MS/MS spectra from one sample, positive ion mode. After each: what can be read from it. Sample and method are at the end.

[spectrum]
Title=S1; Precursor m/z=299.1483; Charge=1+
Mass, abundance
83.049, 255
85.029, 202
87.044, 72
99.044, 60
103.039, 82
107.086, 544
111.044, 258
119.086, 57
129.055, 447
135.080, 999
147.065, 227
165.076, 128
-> C15H23O6+; most likely C15H22O6 as [M+H]+. No structure assigned. Estimated probability 0.98. Retention time: 158 s.
Structure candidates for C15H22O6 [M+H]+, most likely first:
- Cc1ccc(C2OCC(O)C(C(O)C(O)CO)O2)cc1C 17%
- Cc1ccc(C2OC(CO)C(O)C(C(O)CO)O2)cc1C 8%
- Cc1ccc(C2OCC(O)C(C(O)C(O)CO)O2)c(C)c1 6%
- other 69%
Annotated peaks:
- 83.049 C5H7O+
- 85.029 C4H5O2+
- 87.044 C4H7O2+
- 99.044 C5H7O2+
- 103.039 C4H7O3+
- 107.086 C8H11+
- 111.044 C6H7O2+
- 119.086 C9H11+
- 129.055 C6H9O3+
- 135.080 C9H11O+
- 147.065 C6H11O4+
- 165.076 C6H13O5+

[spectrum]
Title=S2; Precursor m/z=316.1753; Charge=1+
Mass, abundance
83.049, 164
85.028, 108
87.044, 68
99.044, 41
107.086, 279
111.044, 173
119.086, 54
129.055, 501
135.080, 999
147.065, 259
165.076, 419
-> C15H26NO6+; most likely C15H22O6 as [M+NH4]+. No structure assigned. Estimated probability 0.99. Retention time: 159 s.
Annotated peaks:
- 83.049 C5H7O+
- 85.028 C4H5O2+
- 87.044 C4H7O2+
- 99.044 C5H7O2+
- 107.086 C8H11+
- 111.044 C6H7O2+
- 119.086 C9H11+
- 129.055 C6H9O3+
- 135.080 C9H11O+
- 147.065 C6H11O4+
- 165.076 C6H13O5+

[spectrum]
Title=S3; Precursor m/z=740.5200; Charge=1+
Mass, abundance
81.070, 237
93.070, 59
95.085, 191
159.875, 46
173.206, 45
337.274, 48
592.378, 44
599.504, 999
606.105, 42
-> [M+H]+ of PE 36:4, C41H74NO8P (rule-based lipid annotation). Sum composition; the individual chains are not resolved. Retention time: 208 s.
Annotated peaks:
- 81.070 C6H9+
- 93.070 C7H9+
- 95.085 C7H11+
- 337.274 C21H37O3+
- 599.504 C39H67O4+

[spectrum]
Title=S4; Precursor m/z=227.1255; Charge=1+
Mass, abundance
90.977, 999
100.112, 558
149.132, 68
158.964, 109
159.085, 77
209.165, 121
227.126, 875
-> Unassigned. Retention time: 217 s.

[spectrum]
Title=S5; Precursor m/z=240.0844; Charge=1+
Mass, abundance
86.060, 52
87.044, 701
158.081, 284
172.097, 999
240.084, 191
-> C9H15NNaO5+; most likely C9H15NO5 as [M+Na]+. No structure assigned. Class: Carboxylic acids and derivatives. Another ion of the same compound would help confirm this. Estimated probability 0.92. Retention time: 223 s.
Annotated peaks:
- 86.060 C4H8NO+
- 87.044 C4H7O2+
- 158.081 C7H12NO3+ (loss of C2H3NaO2)
- 172.097 C8H14NO3+ (loss of CHNaO2)
- 240.084 precursor

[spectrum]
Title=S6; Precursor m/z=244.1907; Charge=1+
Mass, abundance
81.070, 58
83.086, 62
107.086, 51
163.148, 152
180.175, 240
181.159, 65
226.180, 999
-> C13H26NO3+; most likely C13H25NO3 as [M+H]+. No structure assigned. Class: Fatty Acyls. Estimated probability 0.98. Retention time: 224 s.
Structure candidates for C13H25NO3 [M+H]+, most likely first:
- 13-amino-13-oxotridecanoic acid, NC(=O)CCCCCCCCCCCC(=O)O (in silico) 21%
- other 79%
Annotated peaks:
- 81.070 C6H9+
- 83.086 C6H11+
- 107.086 C8H11+
- 163.148 C12H19+ (loss of CH7NO3)
- 180.175 C12H22N+ (loss of CH2O2 + H2O)
- 181.159 C12H21O+ (loss of CH5NO2)
- 226.180 C13H24NO2+ (loss of H2O)

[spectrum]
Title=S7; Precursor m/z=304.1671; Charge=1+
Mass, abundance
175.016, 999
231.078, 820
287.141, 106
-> C14H27NO4P+; most likely C14H23O4P as [M+NH4]+. No structure assigned. Estimated probability 0.97. Retention time: 232 s.
Structure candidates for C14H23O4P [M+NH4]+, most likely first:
- dibutyl phenyl phosphate, CCCCOP(=O)(OCCCC)Oc1ccccc1 10%
- (2,4-ditert-butylphenyl) dihydrogen phosphate, CC(C)(C)c1ccc(OP(=O)(O)O)c(C(C)(C)C)c1 9%
- (3,5-ditert-butylphenyl) dihydrogen phosphate, CC(C)(C)c1cc(OP(=O)(O)O)cc(C(C)(C)C)c1 5%
- other 76%
Annotated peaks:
- 175.016 C6H8O4P+
- 231.078 C10H16O4P+ (loss of C4H11N)
- 287.141 C14H24O4P+ (loss of NH3)

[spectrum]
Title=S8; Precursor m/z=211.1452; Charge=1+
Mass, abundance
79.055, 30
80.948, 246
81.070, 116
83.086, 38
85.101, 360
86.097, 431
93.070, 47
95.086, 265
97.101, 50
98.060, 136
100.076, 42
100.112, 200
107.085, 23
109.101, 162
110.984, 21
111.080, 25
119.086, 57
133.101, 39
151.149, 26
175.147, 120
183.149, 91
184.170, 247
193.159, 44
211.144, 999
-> The ion is C11H19N2O2+. Class: Carboxylic acids and derivatives. Estimated probability 0.94. Retention time: 240 s.
Annotated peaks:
- 79.055 C6H7+
- 81.070 C6H9+
- 83.086 C6H11+
- 85.101 C6H13+
- 86.097 C5H12N+
- 93.070 C7H9+
- 95.086 C7H11+
- 97.101 C7H13+
- 98.060 C5H8NO+
- 100.076 C5H10NO+
- 100.112 C6H14N+
- 107.085 C8H11+
- 109.101 C8H13+
- 111.080 C7H11O+
- 119.086 C9H11+ (loss of C2H8N2O2)
- 133.101 C10H13+ (loss of CH6N2O2)
- 183.149 C10H19N2O+ (loss of CO)
- 211.144 precursor

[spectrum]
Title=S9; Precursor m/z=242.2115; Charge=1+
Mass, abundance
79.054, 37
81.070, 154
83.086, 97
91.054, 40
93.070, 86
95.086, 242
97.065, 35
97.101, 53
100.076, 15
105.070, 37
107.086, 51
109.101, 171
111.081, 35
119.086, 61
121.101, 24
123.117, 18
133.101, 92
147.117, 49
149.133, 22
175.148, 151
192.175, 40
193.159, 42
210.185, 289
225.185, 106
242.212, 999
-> The ion is C14H28NO2+. Estimated probability 1.00. Retention time: 243 s.
Annotated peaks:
- 79.054 C6H7+
- 81.070 C6H9+
- 83.086 C6H11+
- 91.054 C7H7+
- 93.070 C7H9+
- 95.086 C7H11+
- 97.065 C6H9O+
- 97.101 C7H13+
- 100.076 C5H10NO+
- 105.070 C8H9+
- 107.086 C8H11+
- 109.101 C8H13+
- 111.081 C7H11O+
- 119.086 C9H11+
- 121.101 C9H13+
- 123.117 C9H15+
- 133.101 C10H13+
- 147.117 C11H15+ (loss of C3H13NO2)
- 149.133 C11H17+ (loss of C3H11NO2)
- 175.148 C13H19+ (loss of CH9NO2)
- 192.175 C13H22N+ (loss of CH6O2)
- 193.159 C13H21O+ (loss of CH7NO)
- 210.185 C13H24NO+ (loss of CH4O)
- 225.185 C14H25O2+ (loss of NH3)
- 242.212 precursor

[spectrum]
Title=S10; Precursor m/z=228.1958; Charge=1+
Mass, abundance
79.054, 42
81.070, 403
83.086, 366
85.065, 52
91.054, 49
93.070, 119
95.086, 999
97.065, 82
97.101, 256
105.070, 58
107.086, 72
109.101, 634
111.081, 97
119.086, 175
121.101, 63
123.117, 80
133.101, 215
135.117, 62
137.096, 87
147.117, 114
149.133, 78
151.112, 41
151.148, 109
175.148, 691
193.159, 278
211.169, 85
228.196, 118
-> The ion is C13H26NO2+. Class: Fatty Acyls. Estimated probability 1.00. Retention time: 246 s.
Annotated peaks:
- 79.054 C6H7+
- 81.070 C6H9+
- 83.086 C6H11+
- 85.065 C5H9O+
- 91.054 C7H7+
- 93.070 C7H9+
- 95.086 C7H11+
- 97.065 C6H9O+
- 97.101 C7H13+
- 105.070 C8H9+
- 107.086 C8H11+
- 109.101 C8H13+
- 111.081 C7H11O+
- 119.086 C9H11+
- 121.101 C9H13+
- 123.117 C9H15+
- 133.101 C10H13+ (loss of C3H13NO2)
- 135.117 C10H15+ (loss of C3H11NO2)
- 147.117 C11H15+ (loss of C2H11NO2)
- 149.133 C11H17+ (loss of C2H9NO2)
- 151.112 C10H15O+ (loss of C3H11NO)
- 151.148 C11H19+ (loss of C2H7NO2)
- 175.148 C13H19+ (loss of 2 H2O + NH3)
- 193.159 C13H21O+ (loss of H2O + NH3)
- 211.169 C13H23O2+ (loss of NH3)
- 228.196 precursor

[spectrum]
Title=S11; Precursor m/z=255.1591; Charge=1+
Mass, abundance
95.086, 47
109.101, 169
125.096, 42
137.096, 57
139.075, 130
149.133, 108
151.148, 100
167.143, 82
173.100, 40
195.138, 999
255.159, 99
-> The ion is C14H23O4+. Estimated probability 0.99. Retention time: 251 s.
Annotated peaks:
- 95.086 C7H11+
- 109.101 C8H13+
- 125.096 C8H13O+
- 137.096 C9H13O+
- 139.075 C8H11O2+
- 149.133 C11H17+
- 151.148 C11H19+
- 167.143 C11H19O+ (loss of C3H4O3)
- 195.138 C12H19O2+ (loss of C2H4O2)
- 255.159 precursor

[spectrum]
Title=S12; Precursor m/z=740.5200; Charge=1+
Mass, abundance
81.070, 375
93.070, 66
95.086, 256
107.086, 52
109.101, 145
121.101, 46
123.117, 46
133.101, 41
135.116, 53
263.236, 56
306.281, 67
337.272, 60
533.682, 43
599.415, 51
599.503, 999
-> phosphatidylethanolamine; PE 36:4; C41H74NO8P; [M+H]+. Retention time: 252 s.
Annotated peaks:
- 81.070 C6H9+
- 93.070 C7H9+
- 95.086 C7H11+
- 107.086 C8H11+
- 109.101 C8H13+
- 121.101 C9H13+
- 123.117 C9H15+
- 133.101 C10H13+
- 135.116 C10H15+
- 263.236 C18H31O+
- 306.281 C20H36NO+
- 337.272 C21H37O3+
- 599.503 C39H67O4+

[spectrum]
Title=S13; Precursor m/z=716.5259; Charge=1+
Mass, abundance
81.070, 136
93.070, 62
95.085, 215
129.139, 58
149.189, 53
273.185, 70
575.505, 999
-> [M+H]+ of PE 34:2, C39H74NO8P (rule-based lipid annotation). Retention time: 255 s.
Annotated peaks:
- 81.070 C6H9+
- 93.070 C7H9+
- 95.085 C7H11+
- 273.185 C18H25O2+
- 575.505 C37H67O4+

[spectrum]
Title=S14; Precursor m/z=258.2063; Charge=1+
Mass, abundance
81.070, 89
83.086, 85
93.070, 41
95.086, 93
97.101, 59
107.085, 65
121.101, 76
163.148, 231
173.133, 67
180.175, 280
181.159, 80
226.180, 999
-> C14H28NO3+; most likely C14H27NO3 as [M+H]+. No structure assigned. Class: Fatty Acyls. Estimated probability 0.99. Retention time: 268 s.
Structure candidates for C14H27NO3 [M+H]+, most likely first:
- COC(=O)CCCCCCCCCCCC(N)=O (in silico) 9%
- 14-amino-14-oxotetradecanoic acid, NC(=O)CCCCCCCCCCCCC(=O)O (in silico) 3%
- other 88%
Annotated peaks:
- 81.070 C6H9+
- 83.086 C6H11+
- 93.070 C7H9+
- 95.086 C7H11+
- 97.101 C7H13+
- 107.085 C8H11+
- 121.101 C9H13+
- 163.148 C12H19+ (loss of C2H9NO3)
- 173.133 C13H17+ (loss of CH11NO3)
- 180.175 C12H22N+ (loss of C2H6O3)
- 181.159 C12H21O+ (loss of C2H7NO2)
- 226.180 C13H24NO2+ (loss of CH4O)

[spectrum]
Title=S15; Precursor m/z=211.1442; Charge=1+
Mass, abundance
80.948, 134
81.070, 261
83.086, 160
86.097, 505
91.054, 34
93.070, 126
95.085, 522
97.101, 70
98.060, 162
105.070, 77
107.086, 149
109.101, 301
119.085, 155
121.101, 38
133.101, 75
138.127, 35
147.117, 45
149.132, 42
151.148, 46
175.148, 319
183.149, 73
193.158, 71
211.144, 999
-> The ion is C11H19N2O2+. Estimated probability 0.99. Retention time: 276 s.
Annotated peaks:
- 81.070 C6H9+
- 83.086 C6H11+
- 86.097 C5H12N+
- 91.054 C7H7+
- 93.070 C7H9+
- 95.085 C7H11+
- 97.101 C7H13+
- 98.060 C5H8NO+
- 105.070 C8H9+
- 107.086 C8H11+
- 109.101 C8H13+
- 119.085 C9H11+ (loss of C2H8N2O2)
- 121.101 C9H13+ (loss of C2H6N2O2)
- 133.101 C10H13+ (loss of CH6N2O2)
- 138.127 C9H16N+ (loss of C2H3NO2)
- 183.149 C10H19N2O+ (loss of CO)
- 211.144 precursor

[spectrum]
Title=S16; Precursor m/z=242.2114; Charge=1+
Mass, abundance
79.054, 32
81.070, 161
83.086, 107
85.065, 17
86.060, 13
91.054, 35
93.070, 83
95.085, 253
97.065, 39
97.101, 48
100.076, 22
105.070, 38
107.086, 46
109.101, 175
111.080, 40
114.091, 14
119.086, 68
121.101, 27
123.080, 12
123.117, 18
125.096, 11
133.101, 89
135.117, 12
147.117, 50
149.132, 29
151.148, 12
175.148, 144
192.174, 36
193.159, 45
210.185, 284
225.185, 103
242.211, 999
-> The ion is C14H28NO2+. Estimated probability 1.00. Retention time: 277 s.
Annotated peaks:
- 79.054 C6H7+
- 81.070 C6H9+
- 83.086 C6H11+
- 85.065 C5H9O+
- 86.060 C4H8NO+
- 91.054 C7H7+
- 93.070 C7H9+
- 95.085 C7H11+
- 97.065 C6H9O+
- 97.101 C7H13+
- 100.076 C5H10NO+
- 105.070 C8H9+
- 107.086 C8H11+
- 109.101 C8H13+
- 111.080 C7H11O+
- 114.091 C6H12NO+
- 119.086 C9H11+
- 121.101 C9H13+
- 123.080 C8H11O+
- 123.117 C9H15+
- 125.096 C8H13O+
- 133.101 C10H13+
- 147.117 C11H15+ (loss of C3H13NO2)
- 149.132 C11H17+ (loss of C3H11NO2)
- 151.148 C11H19+ (loss of C3H9NO2)
- 175.148 C13H19+ (loss of CH9NO2)
- 192.174 C13H22N+ (loss of CH6O2)
- 193.159 C13H21O+ (loss of CH7NO)
- 210.185 C13H24NO+ (loss of CH4O)
- 225.185 C14H25O2+ (loss of NH3)
- 242.211 precursor

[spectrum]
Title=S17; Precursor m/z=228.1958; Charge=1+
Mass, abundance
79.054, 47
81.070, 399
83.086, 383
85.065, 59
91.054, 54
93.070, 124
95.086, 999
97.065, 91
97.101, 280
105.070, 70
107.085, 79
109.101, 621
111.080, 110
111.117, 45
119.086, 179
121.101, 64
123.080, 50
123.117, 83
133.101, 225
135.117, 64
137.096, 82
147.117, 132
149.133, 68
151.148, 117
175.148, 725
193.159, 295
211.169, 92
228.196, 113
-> The ion is C13H26NO2+. Class: Fatty Acyls. Estimated probability 1.00. Retention time: 278 s.
Annotated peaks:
- 79.054 C6H7+
- 81.070 C6H9+
- 83.086 C6H11+
- 85.065 C5H9O+
- 91.054 C7H7+
- 93.070 C7H9+
- 95.086 C7H11+
- 97.065 C6H9O+
- 97.101 C7H13+
- 105.070 C8H9+
- 107.085 C8H11+
- 109.101 C8H13+
- 111.080 C7H11O+
- 111.117 C8H15+
- 119.086 C9H11+
- 121.101 C9H13+
- 123.080 C8H11O+
- 123.117 C9H15+
- 133.101 C10H13+ (loss of C3H13NO2)
- 135.117 C10H15+ (loss of C3H11NO2)
- 147.117 C11H15+ (loss of C2H11NO2)
- 149.133 C11H17+ (loss of C2H9NO2)
- 151.148 C11H19+ (loss of C2H7NO2)
- 175.148 C13H19+ (loss of 2 H2O + NH3)
- 193.159 C13H21O+ (loss of H2O + NH3)
- 211.169 C13H23O2+ (loss of NH3)
- 228.196 precursor

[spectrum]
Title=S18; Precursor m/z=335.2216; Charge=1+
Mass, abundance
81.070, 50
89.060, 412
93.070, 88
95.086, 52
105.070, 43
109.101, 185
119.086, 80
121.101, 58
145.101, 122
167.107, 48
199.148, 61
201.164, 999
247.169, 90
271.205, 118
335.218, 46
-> C20H31O4+; most likely C20H30O4 as [M+H]+. No structure assigned. Estimated probability 0.96. Retention time: 283 s.
Structure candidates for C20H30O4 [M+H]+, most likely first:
- CC(C)C1(O)C=C2C(=O)CC3C(C)(C(=O)O)CCCC3(C)C2CC1 8%
- CC1(C(=O)O)CCCC2(C)C3CC4OC(C)(C)C4(O)C=C3CCC12 4%
- other 88%
Annotated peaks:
- 81.070 C6H9+
- 93.070 C7H9+
- 95.086 C7H11+
- 105.070 C8H9+
- 109.101 C8H13+
- 119.086 C9H11+
- 121.101 C9H13+
- 145.101 C11H13+
- 167.107 C10H15O2+
- 199.148 C15H19+
- 201.164 C15H21+
- 247.169 C16H23O2+ (loss of C4H8O2)
- 271.205 C19H27O+ (loss of CH2O2 + H2O)
- 335.218 precursor

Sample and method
Mass spectrometer: Q-Exactive
Run type: blank
Data set: Corn Time Laps II
Accession: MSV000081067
